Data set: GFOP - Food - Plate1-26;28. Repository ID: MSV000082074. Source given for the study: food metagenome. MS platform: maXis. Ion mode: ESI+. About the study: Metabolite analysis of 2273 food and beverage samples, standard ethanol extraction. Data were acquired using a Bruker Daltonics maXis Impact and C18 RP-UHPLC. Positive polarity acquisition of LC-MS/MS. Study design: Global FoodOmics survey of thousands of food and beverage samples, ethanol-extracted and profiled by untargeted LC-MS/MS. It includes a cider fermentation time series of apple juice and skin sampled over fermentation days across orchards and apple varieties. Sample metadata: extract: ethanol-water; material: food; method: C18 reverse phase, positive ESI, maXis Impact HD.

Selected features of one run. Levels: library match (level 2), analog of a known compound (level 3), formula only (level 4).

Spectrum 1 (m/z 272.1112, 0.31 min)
S [over 20%]	110.0583 [C6H8NO+] 92.0481 [C6H6N+]
M [5 to 20%]	272.1111 [C12H18NO6+ (precursor)] 164.0679 [C9H10NO2+] 130.0479 [C5H8NO3+] 111.0600 109.0270 [C6H5O2+] 97.0255 94.0618 93.0558
W [up to 5%]	241.0660 238.0683 [C11H12NO5+ (CH6O lost)] 192.0663 182.0779 [C9H12NO3+ (C3H6O3 lost)] 154.0498 [C7H8NO3+] 152.0707 146.0571 142.0444 127.0375 [C6H7O3+] 114.0508 113.0213 111.0413 [C6H7O2+] 98.9825
Result: Ion C12H18NO6+, likely [M+H]+ of C12H17NO6; structure open. Confidence 0.93.

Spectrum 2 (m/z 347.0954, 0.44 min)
S [over 20%]	167.0322 [C8H7O4+] 139.0367 [C7H7O3+]
M [5 to 20%]	185.0426 [C8H9O5+] 140.0402
W [up to 5%]	169.0597 168.0354
Result: Ion C14H19O10+, likely [M+H]+ of C14H18O10; structure open. Confidence 0.98.

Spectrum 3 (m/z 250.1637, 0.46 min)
S [over 20%]	232.1524 [C11H22NO4+ (H2O lost)] 214.1419 [C11H20NO3+ (2 H2O lost)] 176.0899 [C7H14NO4+ (C4H10O lost)]
M [5 to 20%]	233.1559 172.1303 [C9H18NO2+ (C2H6O3 lost)] 170.1154 158.0797 130.1207 [C7H16NO+]
W [up to 5%]	161.0653 158.1158 144.0639 142.1204 [C8H16NO+] 116.0700 100.1113 [C6H14N+]
Result: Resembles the [M+H]+ spectrum of *NC(C=O)C(O)C(O)C(O)CO with * = one 10:1 alkyl chain (m/z 318.2275); the precursor differs by -C5H8. Ion C11H24NO5+, neutral C11H23NO5. Treat the relationship as a lead only.

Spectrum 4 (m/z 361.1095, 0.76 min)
S [over 20%]	361.1090 [C13H22NaO10+ (precursor)] 317.1189 [C12H22NaO8+ (CO2 lost)] 275.1095
M [5 to 20%]	318.1230 239.0491 [C9H12NaO6+] 207.0183
W [up to 5%]	294.0640 271.0415 181.0464 [C7H10NaO4+]
Result: Ion C13H22NaO10+, likely [M+Na]+ of C13H22O10; structure open. Confidence 0.94.

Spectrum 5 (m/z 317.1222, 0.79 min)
S [over 20%]	203.0684 [C12H11O3+] 179.0689 [C10H11O3+] 175.0739 [C11H11O2+] 173.0568 [C11H9O2+] 161.0570 [C10H9O2+] 157.0623 [C11H9O+] 151.0737 [C9H11O2+] 149.0574 [C9H9O2+] 137.0580 [C8H9O2+]
M [5 to 20%]	233.0771 [C13H13O4+ (CH8O4 lost)] 227.0689 [C14H11O3+ (H10O5 lost)] 217.0851 [C13H13O3+] 191.0689 [C11H11O3+] 189.0526 [C11H9O3+] 187.0735 [C12H11O2+] 185.0572 [C12H9O2+] 165.0523 [C9H9O3+] 147.0420 [C9H7O2+] 145.0599 138.0614 133.0627 [C9H9O+] 131.0474 [C9H7O+] 129.0688 [C10H9+] 127.0386 [C6H7O3+] 119.0476 [C8H7O+] 107.0477 [C7H7O+] 97.0274 [C5H5O2+] 85.0274 [C4H5O2+]
Result: Composition C14H21O8+; not identified further. Confidence 1.00.

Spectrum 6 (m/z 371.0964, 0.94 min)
S [over 20%]	179.0321 [C9H7O4+] 161.0215 [C9H5O3+] 133.0265 [C8H5O2+]
M [5 to 20%]	180.0352 151.0371 [C8H7O3+]
W [up to 5%]	134.0300
Result: Ion C16H19O10+, likely [M+H]+ of C16H18O10; structure open. Class: Organooxygen compounds. Confidence 0.98.

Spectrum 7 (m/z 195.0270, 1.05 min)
S [over 20%]	195.0271 [C9H7O5+ (precursor)] 139.0369 [C7H7O3+ (C2O2 lost)] 121.0263 [C7H5O2+ (C2H2O3 lost)]
M [5 to 20%]	149.0213 [C8H5O3+ (CH2O2 lost)] 135.0416 117.0334 [C8H5O+ (CH2O4 lost)] 111.0427 [C6H7O2+ (C3O3 lost)]
W [up to 5%]	149.0583 145.0283 140.0414 134.0340 93.0298 89.0370 [C7H5+] 83.0478
Result: Ion C9H7O5+, likely [M+H]+ of C9H6O5; structure open. Confidence 0.95.
Chance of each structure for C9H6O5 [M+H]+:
  3,6,7-Trihydroxycoumarin, O=c1oc2cc(O)c(O)cc2cc1O: 0.07
  3,7,8-trihydroxychromen-2-one, O=c1oc2c(O)c(O)ccc2cc1O: 0.05
  not listed: 0.88

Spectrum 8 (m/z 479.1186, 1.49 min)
S [over 20%]	318.0670 317.0638 [C16H13O7+]
M [5 to 20%]	301.0344
W [up to 5%]	303.0480 302.0427 153.0137
Result: Composition C22H23O12+; not identified further. Class: Flavonoids. Confidence 1.00.

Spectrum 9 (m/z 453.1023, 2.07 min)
S [over 20%]	195.0267 [C9H7O5+] 153.0163 [C7H5O4+]
M [5 to 20%]	321.0591 [C15H13O8+] 303.0480 [C15H11O7+] 288.0566 219.0274 [C11H7O5+] 154.0198
W [up to 5%]	450.1544 322.0619 196.0305 177.0525 177.0152 167.0316 155.0204 139.0384 127.0378 [C6H7O3+]
Result: Ion C20H21O12+, likely [M+H]+ of C20H20O12; structure open. Confidence 0.97.
Chance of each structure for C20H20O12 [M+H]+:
  O=C1c2c(O)cc(O)cc2OC(c2cc(O)c(O)c(O)c2)C1OC1OC(CO)C(O)C1O (in silico): 0.10
  O=C1c2c(O)cc(O)cc2OC(c2cc(O)c(O)c(O)c2)C1OC1OCC(O)C(O)C1O: 0.09
  O=C1c2c(O)cc(OC3OCC(O)C(O)C3O)cc2OC(c2cc(O)c(O)c(O)c2)C1O (in silico): 0.07
  not listed: 0.74

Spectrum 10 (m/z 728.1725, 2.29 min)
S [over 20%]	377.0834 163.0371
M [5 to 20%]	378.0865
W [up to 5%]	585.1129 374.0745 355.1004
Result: Unassigned.

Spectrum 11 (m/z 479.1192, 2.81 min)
S [over 20%]	318.0682 317.0645 [C16H13O7+]
M [5 to 20%]	303.0477 [C15H11O7+] 302.0420 153.0166 [C7H5O4+]
W [up to 5%]	319.0706 195.0251
Result: Composition C22H23O12+; not identified further. Class: Flavonoids. Confidence 1.00.

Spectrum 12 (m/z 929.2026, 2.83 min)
S [over 20%]	465.1018 303.0485 [C15H11O7+] 287.0534 [C15H11O6+]
M [5 to 20%]	466.1042 449.1058 304.0514
W [up to 5%]	288.0578
Result: Composition C42H41O24+; not identified further. Class: Flavonoids. Confidence 0.98.

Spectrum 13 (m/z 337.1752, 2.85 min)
S [over 20%]	234.1112 [C13H16NO3+] 177.0529 [C10H9O3+] 145.0273 [C9H5O2+]
M [5 to 20%]	271.0190 178.0555 153.0173 [C7H5O4+] 149.0565 [C9H9O2+] 147.0418 [C9H7O2+] 126.0902 [C7H12NO+]
W [up to 5%]	215.0391 169.0128 146.0349 117.0321 [C8H5O+]
Result: Ion C17H25N2O5+, likely [M+H]+ of C17H24N2O5; structure open. Confidence 0.96.
Chance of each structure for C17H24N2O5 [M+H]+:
  COc1cc(C=CC(=O)NCCCNCCCC(=O)O)ccc1O (in silico): 0.21
  not listed: 0.79

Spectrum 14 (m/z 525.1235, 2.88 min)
S [over 20%]	321.0590 [C15H13O8+] 195.0271 [C9H7O5+] 153.0164 [C7H5O4+]
M [5 to 20%]	322.0635 303.0487 [C15H11O7+] 219.0286 [C11H7O5+] 196.0301 167.0327 [C8H7O4+] 154.0201 127.0361 [C6H7O3+]
W [up to 5%]	304.0538 187.0581 177.0175 139.0363 [C7H7O3+] 109.0270
Result: Ion C23H25O14+, likely [M+H]+ of C23H24O14; structure open. Confidence 0.91.

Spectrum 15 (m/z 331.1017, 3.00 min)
S [over 20%]	169.0481 [C8H9O4+] 151.0363 [C8H7O3+]
M [5 to 20%]	153.1251 [C10H17O+]
W [up to 5%]	170.0528 135.1153 [C10H15+]
Result: Ion C14H19O9+, likely [M+H]+ of C14H18O9; structure open. Class: Organooxygen compounds. Confidence 0.99.
Chance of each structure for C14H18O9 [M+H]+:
  Phloracetophenone 4'-O-glucoside, CC(=O)c1c(O)cc(OC2OC(CO)C(O)C(O)C2O)cc1O: 0.08
  Myrciaphenone A, CC(=O)c1c(O)cc(O)cc1OC1OC(CO)C(O)C(O)C1O: 0.06
  not listed: 0.86

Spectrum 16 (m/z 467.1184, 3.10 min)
S [over 20%]	303.0480 [C15H11O7+] 137.0215 [C7H5O3+]
M [5 to 20%]	305.0640 [C15H13O7+] 287.0529 [C15H11O6+] 249.0375 [C12H9O6+] 179.0324 [C9H7O4+] 138.0252
W [up to 5%]	304.0520 203.0309 [C11H7O4+] 139.0358 [C7H7O3+]
Result: Composition C21H23O12+; not identified further. Confidence 0.99.

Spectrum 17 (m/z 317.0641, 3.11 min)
S [over 20%]	317.0649 [C16H13O7+ (precursor)] 302.0412 274.0457
M [5 to 20%]	303.0464 246.0473 245.0434 [C13H9O5+ (C3H4O2 lost)] 217.0488 203.0326 154.0846
W [up to 5%]	304.0475 273.0384 [C14H9O6+ (C2H4O lost)] 229.0484 [C13H9O4+ (C3H4O3 lost)] 228.0417 218.0536 216.0390 192.0401
Result: Formula C16H12O7, ion [M+H]+. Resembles Isorhamnetin (COc1cc(-c2oc3cc(O)cc(O)c3c(=O)c2O)ccc1O) but not peak for peak; possibly an isomer. Ambiguous: Tamarixetin (COc1ccc(-c2oc3cc(O)cc(O)c3c(=O)c2O)cc1O) fits too. Compound class: Phenylpropanoids and polyketides / Flavonoids.

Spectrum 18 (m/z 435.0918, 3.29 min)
S [over 20%]	303.0487 [C15H11O7+] 301.0692 [C16H13O6+]
M [5 to 20%]	304.0517 302.0742 286.0463 271.0582 [C15H11O5+]
W [up to 5%]	272.0607
Result: Composition C20H19O11+; not identified further. Class: Flavonoids. Confidence 0.95.
Chance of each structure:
  Delphinidin 3-arabinoside, Oc1cc(O)c2cc(OC3OCC(O)C(O)C3O)c(-c3cc(O)c(O)c(O)c3)[o+]c2c1 as [M]+: 0.29
  avicularin, O=c1c(OC2OC(CO)C(O)C2O)c(-c2ccc(O)c(O)c2)oc2cc(O)cc(O)c12 as [M+H]+: 0.03
  not listed: 0.68

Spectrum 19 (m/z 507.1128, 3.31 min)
S [over 20%]	303.0486 [C15H11O7+]
M [5 to 20%]	304.0524 181.0475 [C9H9O4+]
Result: Composition C23H23O13+; not identified further. Class: Flavonoids. Confidence 1.00.

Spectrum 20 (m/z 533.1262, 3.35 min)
S [over 20%]	533.1235 [C23H26NaO13+ (precursor)] 515.1146 [C23H24NaO12+ (H2O lost)] 371.0734 354.0675 353.0630 331.0797 [C17H15O7+] 287.0536 [C15H11O6+]
M [5 to 20%]	516.1221 372.0728 355.0700 347.0963 [C14H19O10+] 332.0826 295.0568 288.0600 269.0799 [C16H13O4+] 177.0510
W [up to 5%]	387.0424 370.0651 327.0435 251.0651 191.0302 185.0400
Result: Ion C23H26NaO13+, likely [M+Na]+ of C23H26O13; structure open. Confidence 0.95.

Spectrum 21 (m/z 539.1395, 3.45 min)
S [over 20%]	335.0750 209.0430 [C10H9O5+] 167.0320 [C8H7O4+]
M [5 to 20%]	336.0787 317.0648 288.0558 233.0426 [C12H9O5+] 210.0453 195.0271 [C9H7O5+] 187.0584 [C8H11O5+] 181.0478 [C9H9O4+] 168.0352 127.0375 [C6H7O3+]
W [up to 5%]	332.0836 287.0542 [C15H11O6+] 139.0374 [C7H7O3+]
Result: Ion C24H27O14+, likely [M+H]+ of C24H26O14; structure open. Confidence 0.99.

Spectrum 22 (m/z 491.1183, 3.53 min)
S [over 20%]	287.0537 [C15H11O6+]
M [5 to 20%]	331.0806 288.0569
Result: Composition C23H23O12+; not identified further. Class: Flavonoids. Confidence 1.00.
Chance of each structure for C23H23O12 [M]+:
  Cyanidin 3-(6''-acetyl-galactoside), CC(=O)OCC1OC(Oc2cc3c(O)cc(O)cc3[o+]c2-c2ccc(O)c(O)c2)C(O)C(O)C1O: 0.10
  not listed: 0.90
